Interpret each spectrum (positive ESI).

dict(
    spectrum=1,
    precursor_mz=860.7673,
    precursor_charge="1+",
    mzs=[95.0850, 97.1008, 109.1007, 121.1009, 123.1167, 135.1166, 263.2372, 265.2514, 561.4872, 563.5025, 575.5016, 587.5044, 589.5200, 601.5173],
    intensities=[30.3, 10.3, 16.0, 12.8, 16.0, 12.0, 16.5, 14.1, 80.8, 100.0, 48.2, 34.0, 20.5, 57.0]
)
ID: Level 3: TG 51:3 | C54H98O6 | [M+NH4]+. Only the total of carbons and double bonds is known. RT = 1648 s.
Fragment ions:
  601.5173 C39H69O4+
  589.5200 C38H69O4+
  587.5044 C38H67O4+
  575.5016 C37H67O4+
  563.5025 C36H67O4+
  561.4872 C36H65O4+
  265.2514 C18H33O+
  263.2372 C18H31O+
  135.1166 C10H15+
  123.1167 C9H15+
  121.1009 C9H13+
  109.1007 C8H13+
  97.1008 C7H13+
  95.0850 C7H11+

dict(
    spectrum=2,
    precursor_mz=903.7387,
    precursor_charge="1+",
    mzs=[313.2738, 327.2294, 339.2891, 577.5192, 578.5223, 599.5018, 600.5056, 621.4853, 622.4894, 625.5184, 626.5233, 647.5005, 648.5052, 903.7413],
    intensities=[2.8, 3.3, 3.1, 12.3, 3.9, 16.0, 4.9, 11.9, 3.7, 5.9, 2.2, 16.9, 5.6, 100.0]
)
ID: Likely formula C57H100O6 ([M+Na]+, ion C57H100NaO6+). RT = 1658 s.
Fragment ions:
  903.7413 C57H100NaO6+ precursor
  647.5005 C41H68NaO4+
  625.5184 C41H69O4+
  577.5192 C37H69O4+
  339.2891 C21H39O3+
  327.2294 C20H32NaO2+
  313.2738 C19H37O3+

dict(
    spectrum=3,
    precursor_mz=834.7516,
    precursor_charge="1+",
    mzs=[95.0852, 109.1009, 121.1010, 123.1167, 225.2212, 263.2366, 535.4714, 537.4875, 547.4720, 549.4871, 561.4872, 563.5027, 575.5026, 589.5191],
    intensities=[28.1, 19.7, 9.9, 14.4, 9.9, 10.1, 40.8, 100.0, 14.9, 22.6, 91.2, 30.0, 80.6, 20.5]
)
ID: [M+NH4]+ of TG 49:2, C52H96O6 (rule-based lipid annotation). RT = 1653 s.
Fragment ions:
  589.5191 C38H69O4+
  575.5026 C37H67O4+
  563.5027 C36H67O4+
  561.4872 C36H65O4+
  549.4871 C35H65O4+
  547.4720 C35H63O4+
  537.4875 C34H65O4+
  535.4714 C34H63O4+
  263.2366 C18H31O+
  225.2212 C15H29O+
  123.1167 C9H15+
  121.1010 C9H13+
  109.1009 C8H13+
  95.0852 C7H11+

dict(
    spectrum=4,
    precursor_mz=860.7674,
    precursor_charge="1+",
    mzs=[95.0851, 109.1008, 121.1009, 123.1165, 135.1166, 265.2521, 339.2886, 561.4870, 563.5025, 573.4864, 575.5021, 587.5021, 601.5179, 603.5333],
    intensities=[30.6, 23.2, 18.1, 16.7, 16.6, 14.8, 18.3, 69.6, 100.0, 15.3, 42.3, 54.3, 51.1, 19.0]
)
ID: triacylglycerol; TG 51:3; C54H98O6; [M+NH4]+. Only the total of carbons and double bonds is known. RT = 1657 s.
Fragment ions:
  603.5333 C39H71O4+
  601.5179 C39H69O4+
  587.5021 C38H67O4+
  575.5021 C37H67O4+
  573.4864 C37H65O4+
  563.5025 C36H67O4+
  561.4870 C36H65O4+
  339.2886 C21H39O3+
  265.2521 C18H33O+
  135.1166 C10H15+
  123.1165 C9H15+
  121.1009 C9H13+
  109.1008 C8H13+
  95.0851 C7H11+

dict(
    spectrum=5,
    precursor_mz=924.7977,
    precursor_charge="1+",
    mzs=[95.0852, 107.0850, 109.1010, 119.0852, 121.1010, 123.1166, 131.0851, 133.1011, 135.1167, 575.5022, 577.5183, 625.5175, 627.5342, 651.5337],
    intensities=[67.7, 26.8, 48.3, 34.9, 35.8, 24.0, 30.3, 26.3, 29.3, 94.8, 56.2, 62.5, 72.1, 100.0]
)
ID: Level 3: TG 56:6 | C59H102O6 | [M+NH4]+. RT = 1653 s.
Fragment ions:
  651.5337 C43H71O4+
  627.5342 C41H71O4+
  625.5175 C41H69O4+
  577.5183 C37H69O4+
  575.5022 C37H67O4+
  135.1167 C10H15+
  133.1011 C10H13+
  131.0851 C10H11+
  123.1166 C9H15+
  121.1010 C9H13+
  119.0852 C9H11+
  109.1010 C8H13+
  107.0850 C8H11+
  95.0852 C7H11+

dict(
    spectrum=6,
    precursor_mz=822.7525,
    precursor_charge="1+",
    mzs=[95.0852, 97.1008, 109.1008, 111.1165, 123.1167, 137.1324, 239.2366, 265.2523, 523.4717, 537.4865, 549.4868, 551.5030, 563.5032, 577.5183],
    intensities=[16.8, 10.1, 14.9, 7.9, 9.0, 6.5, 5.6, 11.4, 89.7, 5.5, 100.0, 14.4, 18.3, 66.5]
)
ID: [M+NH4]+ of TG 48:1, C51H96O6 (rule-based lipid annotation). RT = 1656 s.
Fragment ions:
  577.5183 C37H69O4+
  563.5032 C36H67O4+
  551.5030 C35H67O4+
  549.4868 C35H65O4+
  537.4865 C34H65O4+
  523.4717 C33H63O4+
  265.2523 C18H33O+
  239.2366 C16H31O+
  137.1324 C10H17+
  123.1167 C9H15+
  111.1165 C8H15+
  109.1008 C8H13+
  97.1008 C7H13+
  95.0852 C7H11+

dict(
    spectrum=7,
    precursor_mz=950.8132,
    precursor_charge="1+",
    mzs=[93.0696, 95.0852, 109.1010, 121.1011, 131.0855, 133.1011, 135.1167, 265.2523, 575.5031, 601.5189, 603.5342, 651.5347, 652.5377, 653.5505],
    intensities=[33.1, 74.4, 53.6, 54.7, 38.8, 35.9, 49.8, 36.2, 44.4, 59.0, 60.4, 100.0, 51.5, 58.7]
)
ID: triacylglycerol; TG 58:7; C61H104O6; [M+NH4]+. RT = 1655 s.
Fragment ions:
  653.5505 C43H73O4+
  651.5347 C43H71O4+
  603.5342 C39H71O4+
  601.5189 C39H69O4+
  575.5031 C37H67O4+
  265.2523 C18H33O+
  135.1167 C10H15+
  133.1011 C10H13+
  131.0855 C10H11+
  121.1011 C9H13+
  109.1010 C8H13+
  95.0852 C7H11+
  93.0696 C7H9+

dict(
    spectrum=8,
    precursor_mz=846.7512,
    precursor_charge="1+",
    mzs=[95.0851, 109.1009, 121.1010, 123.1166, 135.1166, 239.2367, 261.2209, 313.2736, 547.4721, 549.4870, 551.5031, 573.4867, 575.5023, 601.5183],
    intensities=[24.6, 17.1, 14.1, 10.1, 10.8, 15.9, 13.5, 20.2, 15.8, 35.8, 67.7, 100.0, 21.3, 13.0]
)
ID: Level 3: TG 50:3 | C53H96O6 | [M+NH4]+. Only the total of carbons and double bonds is known. RT = 1647 s.
Fragment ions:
  601.5183 C39H69O4+
  575.5023 C37H67O4+
  573.4867 C37H65O4+
  551.5031 C35H67O4+
  549.4870 C35H65O4+
  547.4721 C35H63O4+
  313.2736 C19H37O3+
  261.2209 C18H29O+
  239.2367 C16H31O+
  135.1166 C10H15+
  123.1166 C9H15+
  121.1010 C9H13+
  109.1009 C8H13+
  95.0851 C7H11+

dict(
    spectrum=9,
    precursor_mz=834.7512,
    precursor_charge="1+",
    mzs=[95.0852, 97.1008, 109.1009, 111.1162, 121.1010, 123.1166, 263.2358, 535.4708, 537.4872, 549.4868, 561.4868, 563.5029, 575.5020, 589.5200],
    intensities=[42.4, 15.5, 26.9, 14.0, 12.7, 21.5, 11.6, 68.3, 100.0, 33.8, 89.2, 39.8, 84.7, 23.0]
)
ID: triacylglycerol; TG 49:2; C52H96O6; [M+NH4]+. Sum composition; the individual chains are not resolved. RT = 1645 s.
Fragment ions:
  589.5200 C38H69O4+
  575.5020 C37H67O4+
  563.5029 C36H67O4+
  561.4868 C36H65O4+
  549.4868 C35H65O4+
  537.4872 C34H65O4+
  535.4708 C34H63O4+
  263.2358 C18H31O+
  123.1166 C9H15+
  121.1010 C9H13+
  111.1162 C8H15+
  109.1009 C8H13+
  97.1008 C7H13+
  95.0852 C7H11+

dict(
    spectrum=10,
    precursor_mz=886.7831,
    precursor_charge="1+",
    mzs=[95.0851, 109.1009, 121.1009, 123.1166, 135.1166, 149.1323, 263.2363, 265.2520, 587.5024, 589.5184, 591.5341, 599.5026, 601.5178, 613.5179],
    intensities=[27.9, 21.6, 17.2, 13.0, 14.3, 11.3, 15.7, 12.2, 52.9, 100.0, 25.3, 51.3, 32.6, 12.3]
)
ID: triacylglycerol; TG 53:4; C56H100O6; [M+NH4]+. RT = 1657 s.
Fragment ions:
  613.5179 C40H69O4+
  601.5178 C39H69O4+
  599.5026 C39H67O4+
  591.5341 C38H71O4+
  589.5184 C38H69O4+
  587.5024 C38H67O4+
  265.2520 C18H33O+
  263.2363 C18H31O+
  149.1323 C11H17+
  135.1166 C10H15+
  123.1166 C9H15+
  121.1009 C9H13+
  109.1009 C8H13+
  95.0851 C7H11+

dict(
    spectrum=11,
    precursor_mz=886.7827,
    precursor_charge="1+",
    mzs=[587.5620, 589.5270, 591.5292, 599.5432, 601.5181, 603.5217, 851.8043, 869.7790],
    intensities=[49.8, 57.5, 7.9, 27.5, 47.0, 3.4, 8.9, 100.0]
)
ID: The ion is C56H104NO6+. Likely class: Glycerolipids. RT = 1649 s.
Fragment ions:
  869.7790 C56H103NO5+•
  601.5181 C39H69O4+

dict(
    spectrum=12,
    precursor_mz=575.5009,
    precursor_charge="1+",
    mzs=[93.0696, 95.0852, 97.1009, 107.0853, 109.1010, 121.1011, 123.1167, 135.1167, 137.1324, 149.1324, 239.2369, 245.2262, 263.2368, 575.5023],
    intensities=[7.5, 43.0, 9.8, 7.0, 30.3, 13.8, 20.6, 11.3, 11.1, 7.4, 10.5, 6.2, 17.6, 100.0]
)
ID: The ion is C37H67O4+. RT = 1644 s.
Fragment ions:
  575.5023 C37H67O4+ precursor
  263.2368 C18H31O+
  245.2262 C18H29+
  239.2369 C16H31O+
  149.1324 C11H17+
  137.1324 C10H17+
  135.1167 C10H15+
  123.1167 C9H15+
  121.1011 C9H13+
  109.1010 C8H13+
  107.0853 C8H11+
  97.1009 C7H13+
  95.0852 C7H11+
  93.0696 C7H9+

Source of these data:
Source: Homo sapiens
Instrument: LTQ Velos ETD
Run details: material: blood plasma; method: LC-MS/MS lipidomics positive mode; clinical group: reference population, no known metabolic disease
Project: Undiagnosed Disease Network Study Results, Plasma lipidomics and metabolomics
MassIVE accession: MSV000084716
